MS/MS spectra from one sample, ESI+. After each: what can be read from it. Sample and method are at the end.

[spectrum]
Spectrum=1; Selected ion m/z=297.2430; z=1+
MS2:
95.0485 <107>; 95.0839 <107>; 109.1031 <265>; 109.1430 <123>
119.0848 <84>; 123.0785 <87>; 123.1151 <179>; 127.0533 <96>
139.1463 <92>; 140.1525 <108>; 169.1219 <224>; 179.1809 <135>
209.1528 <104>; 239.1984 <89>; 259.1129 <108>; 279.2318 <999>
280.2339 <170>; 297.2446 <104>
Ion formula C18H33O3+; adduct and structure open. Retention 6.3 min.
Peak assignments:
- 95.0485 C6H7O+
- 119.0848 C9H11+
- 169.1219 C10H17O2+
- 209.1528 C13H21O2+ (C5H12O lost)
- 279.2318 C18H31O2+ (H2O lost)
- 297.2446 C18H33O3+ (precursor)

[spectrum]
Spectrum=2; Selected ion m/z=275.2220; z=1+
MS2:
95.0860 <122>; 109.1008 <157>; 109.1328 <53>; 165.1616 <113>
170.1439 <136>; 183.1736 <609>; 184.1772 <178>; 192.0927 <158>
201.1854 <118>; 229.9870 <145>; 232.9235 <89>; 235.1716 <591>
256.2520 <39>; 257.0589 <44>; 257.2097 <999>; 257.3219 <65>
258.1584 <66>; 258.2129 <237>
[M+H]+ of MG 12:0, C15H30O4. Retention 5.8 min.
Peak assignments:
- 95.0860 C7H11+
- 109.1008 C8H13+
- 183.1736 C12H23O+ (C3H8O3 lost)
- 201.1854 C12H25O2+ (C3H6O2 lost)
- 257.2097 C15H29O3+ (H2O lost)

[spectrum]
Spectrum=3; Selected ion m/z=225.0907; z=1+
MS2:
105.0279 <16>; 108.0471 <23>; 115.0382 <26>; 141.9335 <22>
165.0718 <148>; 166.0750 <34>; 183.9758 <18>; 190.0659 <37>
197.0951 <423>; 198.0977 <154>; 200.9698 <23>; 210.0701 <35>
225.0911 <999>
Ion formula C15H13O2+; adduct and structure open. Retention 5.2 min.
Peak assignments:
- 197.0951 C14H13O+ (CO lost)
- 225.0911 C15H13O2+ (precursor)
Possible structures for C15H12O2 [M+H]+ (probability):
- 7-methoxy-10H-phenanthren-9-one, COc1ccc2c(c1)C(=O)Cc1ccccc1-2, p=0.11
- 4-(4-methoxynaphthalen-1-yl)but-3-ynal, COc1ccc(C#CCC=O)c2ccccc12, p=0.06
- something else, p=0.83

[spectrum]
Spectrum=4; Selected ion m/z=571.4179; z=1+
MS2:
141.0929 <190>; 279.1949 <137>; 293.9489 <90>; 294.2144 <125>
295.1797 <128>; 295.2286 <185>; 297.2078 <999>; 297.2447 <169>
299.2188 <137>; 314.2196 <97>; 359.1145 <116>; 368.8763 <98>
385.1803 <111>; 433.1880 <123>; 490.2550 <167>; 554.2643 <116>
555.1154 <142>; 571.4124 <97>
[2M+Na]+ of MG 12:0, C15H30O4. Another ion of the same compound would help confirm this. Retention 5.8 min.
Peak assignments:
- 279.1949 C17H27O3+
- 295.2286 C18H31O3+
- 297.2078 C17H29O4+
- 299.2188 C15H32NaO4+
- 571.4124 C30H60NaO8+ (precursor)

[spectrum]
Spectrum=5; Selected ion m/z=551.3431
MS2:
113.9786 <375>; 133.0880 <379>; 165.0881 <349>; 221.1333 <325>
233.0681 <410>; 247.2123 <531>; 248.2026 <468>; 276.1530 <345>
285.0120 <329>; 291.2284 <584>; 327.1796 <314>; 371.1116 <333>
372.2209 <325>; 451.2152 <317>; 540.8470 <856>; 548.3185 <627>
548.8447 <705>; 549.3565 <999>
Unassigned. Retention 6.4 min.

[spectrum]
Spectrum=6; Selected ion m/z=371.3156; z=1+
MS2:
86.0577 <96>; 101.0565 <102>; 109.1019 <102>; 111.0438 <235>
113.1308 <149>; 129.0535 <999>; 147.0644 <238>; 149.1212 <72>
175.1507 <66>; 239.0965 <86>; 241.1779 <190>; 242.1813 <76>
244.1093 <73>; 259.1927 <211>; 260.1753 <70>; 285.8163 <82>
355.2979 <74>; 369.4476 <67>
Ion formula C22H43O4+; adduct and structure open. Retention 8.2 min.
Peak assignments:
- 109.1019 C8H13+
- 111.0438 C6H7O2+
- 129.0535 C6H9O3+
- 147.0644 C6H11O4+
- 241.1779 C14H25O3+

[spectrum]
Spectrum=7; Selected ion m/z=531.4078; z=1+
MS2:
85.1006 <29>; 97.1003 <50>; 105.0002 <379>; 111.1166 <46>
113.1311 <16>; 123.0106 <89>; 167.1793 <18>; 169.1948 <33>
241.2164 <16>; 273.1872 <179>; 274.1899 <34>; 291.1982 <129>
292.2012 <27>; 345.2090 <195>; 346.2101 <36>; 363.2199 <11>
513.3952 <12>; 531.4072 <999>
C30H58O5S, [M+H]+, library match (level 2). SMILES CCCCCCCCCCCCOC(=O)CCSCCC(=O)OCCCCCCC(O)CCCCC Branching and double-bond position are not determined by this spectrum. Compound class: Carboxylic acids and derivatives. Retention 9.0 min.
Peak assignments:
- 85.1006 C6H13+
- 97.1003 C7H13+
- 105.0002 C3H5O2S+
- 111.1166 C8H15+
- 123.0106 C3H7O3S+
- 167.1793 C12H23+
- 169.1948 C12H25+
- 241.2164 C15H29O2+
- 273.1872 C15H29O2S+
- 291.1982 C15H31O3S+
- 345.2090 C18H33O4S+
- 363.2199 C18H35O5S+
- 513.3952 C30H57O4S+ (H2O lost)
- 531.4072 C30H59O5S+ (precursor)

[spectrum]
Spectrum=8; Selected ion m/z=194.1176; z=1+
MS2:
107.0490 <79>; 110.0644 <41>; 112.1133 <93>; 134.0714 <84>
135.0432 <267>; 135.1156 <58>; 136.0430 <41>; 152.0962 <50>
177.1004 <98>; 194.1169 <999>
Ion formula C11H16NO2+; adduct and structure open. Retention 10.0 min.
Peak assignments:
- 107.0490 C7H7O+ (C4H9NO lost)
- 134.0714 C9H10O+•
- 135.0432 C8H7O2+ (C3H9N lost)
- 135.1156 C10H15+ (CHNO2 lost)
- 194.1169 C11H16NO2+ (precursor)

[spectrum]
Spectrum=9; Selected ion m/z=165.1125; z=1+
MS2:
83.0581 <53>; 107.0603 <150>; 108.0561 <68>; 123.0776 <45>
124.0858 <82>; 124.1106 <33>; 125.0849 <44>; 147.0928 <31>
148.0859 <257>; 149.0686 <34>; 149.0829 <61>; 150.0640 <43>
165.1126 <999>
Ion formula C8H13N4+; adduct and structure open. Retention 10.0 min.
Peak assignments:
- 107.0603 C6H7N2+ (C2H6N2 lost)
- 108.0561 C5H6N3+ (C3H7N lost)
- 124.0858 C6H10N3+ (C2H3N lost)
- 148.0859 C8H10N3+ (NH3 lost)
- 149.0829 C7H9N4+ (CH4 lost)
- 165.1126 C8H13N4+ (precursor)

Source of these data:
Organism: Homo sapiens
Mass spectrometer: maXis
Dentition stage: Mixed
Method: C18 reverse phase, ESI positive, maXis
Material: saliva
Clinical group: healthy, caries free
Extract: methanol-water (4:1)
Data set: Children Saliva
